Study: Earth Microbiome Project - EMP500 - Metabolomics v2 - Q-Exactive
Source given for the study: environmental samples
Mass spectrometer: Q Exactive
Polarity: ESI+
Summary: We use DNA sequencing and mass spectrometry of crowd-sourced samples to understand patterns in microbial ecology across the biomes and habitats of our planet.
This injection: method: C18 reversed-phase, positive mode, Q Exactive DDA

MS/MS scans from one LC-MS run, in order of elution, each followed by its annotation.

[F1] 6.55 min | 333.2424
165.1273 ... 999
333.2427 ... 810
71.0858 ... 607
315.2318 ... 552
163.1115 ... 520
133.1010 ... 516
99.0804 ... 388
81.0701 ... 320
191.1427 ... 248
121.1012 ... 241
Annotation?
Composition C21H33O3+; not identified further.
Assigned peaks: 71.0858 = C5H11+; 81.0701 = C6H9+; 99.0804 = C6H11O+; 133.1010 = C10H13+; 163.1115 = C11H15O+ (C10H18O2 lost); 165.1273 = C11H17O+ (C10H16O2 lost); 191.1427 = C13H19O+ (C8H14O2 lost); 315.2318 = C21H31O2+ (H2O lost); 333.2427 = precursor

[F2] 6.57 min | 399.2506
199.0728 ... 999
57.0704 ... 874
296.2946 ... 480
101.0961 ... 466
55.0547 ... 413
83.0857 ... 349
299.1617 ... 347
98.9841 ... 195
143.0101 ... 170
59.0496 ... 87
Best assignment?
Best structure, with high confidence: Tri(butoxyethyl)phosphate, CCCCOCCOP(=O)(OCCOCCCC)OCCOCCCC (C18H39O7P, [M+H]+). Class: Organic phosphoric acids and derivatives.
Assigned peaks: 55.0547 = C4H7+; 57.0704 = C4H9+; 59.0496 = C3H7O+; 83.0857 = C6H11+; 98.9841 = H4O4P+; 101.0961 = C6H13O+; 143.0101 = C2H8O5P+; 199.0728 = C6H16O5P+; 299.1617 = C12H28O6P+ (C6H12O lost)
Possible structures for C18H39O7P [M+H]+ (probability): Tri(butoxyethyl)phosphate, CCCCOCCOP(=O)(OCCOCCCC)OCCOCCCC, p=0.95; none of these, p=0.05

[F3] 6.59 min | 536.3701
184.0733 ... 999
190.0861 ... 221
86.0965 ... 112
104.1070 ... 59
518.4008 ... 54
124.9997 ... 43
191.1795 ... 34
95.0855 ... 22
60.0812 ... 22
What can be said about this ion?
Fragments are those of a lysophosphatidylcholine. Mass fits LPC 19:1, C27H54NO7P, as [M+H]+. Double-bond position and branching are not determined.
Assigned peaks: 86.0965 = C5H12N+; 104.1070 = C5H14NO+; 124.9997 = C2H6O4P+; 184.0733 = C5H15NO4P+; 190.0861 = C11H12NO2+

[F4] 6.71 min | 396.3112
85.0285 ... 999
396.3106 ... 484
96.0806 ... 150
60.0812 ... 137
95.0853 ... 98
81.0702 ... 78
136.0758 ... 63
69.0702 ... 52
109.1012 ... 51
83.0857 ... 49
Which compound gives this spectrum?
Composition C23H42NO4+; not identified further. Class: Fatty Acyls.
Assigned peaks: 60.0812 = C3H10N+; 69.0702 = C5H9+; 81.0702 = C6H9+; 83.0857 = C6H11+; 85.0285 = C4H5O2+; 95.0853 = C7H11+; 96.0806 = C6H10N+; 109.1012 = C8H13+; 136.0758 = C8H10NO+; 396.3106 = precursor

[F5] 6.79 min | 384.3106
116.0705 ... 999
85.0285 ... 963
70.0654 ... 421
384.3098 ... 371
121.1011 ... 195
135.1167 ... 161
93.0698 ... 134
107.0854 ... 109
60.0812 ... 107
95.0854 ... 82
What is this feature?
Lipid: CAR 15:1 (C22H41NO4, [M+H]+). The chain is known only by its carbons and double bonds.
Assigned peaks: 60.0812 = C3H10N+; 70.0654 = C4H8N+; 85.0285 = C4H5O2+; 93.0698 = C7H9+; 95.0854 = C7H11+; 107.0854 = C8H11+; 116.0705 = C5H10NO2+; 384.3098 = precursor

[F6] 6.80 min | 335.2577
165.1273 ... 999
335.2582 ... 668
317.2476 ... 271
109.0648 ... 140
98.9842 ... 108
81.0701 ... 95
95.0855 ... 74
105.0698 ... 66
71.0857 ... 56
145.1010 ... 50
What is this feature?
Composition C21H35O3+; not identified further.
Assigned peaks: 71.0857 = C5H11+; 81.0701 = C6H9+; 95.0855 = C7H11+; 105.0698 = C8H9+; 109.0648 = C7H9O+; 145.1010 = C11H13+ (C10H22O3 lost); 165.1273 = C11H17O+ (C10H18O2 lost); 317.2476 = C21H33O2+ (H2O lost); 335.2582 = precursor

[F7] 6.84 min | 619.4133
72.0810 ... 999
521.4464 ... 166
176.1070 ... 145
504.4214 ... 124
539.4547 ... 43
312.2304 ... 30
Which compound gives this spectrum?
No annotation.

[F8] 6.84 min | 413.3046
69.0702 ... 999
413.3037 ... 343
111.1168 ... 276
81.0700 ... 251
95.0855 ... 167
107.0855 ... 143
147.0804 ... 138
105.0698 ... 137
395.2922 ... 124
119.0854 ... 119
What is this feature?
Composition C27H41O3+; not identified further. Class: Steroids and steroid derivatives.
Assigned peaks: 69.0702 = C5H9+; 81.0700 = C6H9+; 95.0855 = C7H11+; 105.0698 = C8H9+; 107.0855 = C8H11+; 111.1168 = C8H15+; 119.0854 = C9H11+; 147.0804 = C10H11O+; 413.3037 = precursor
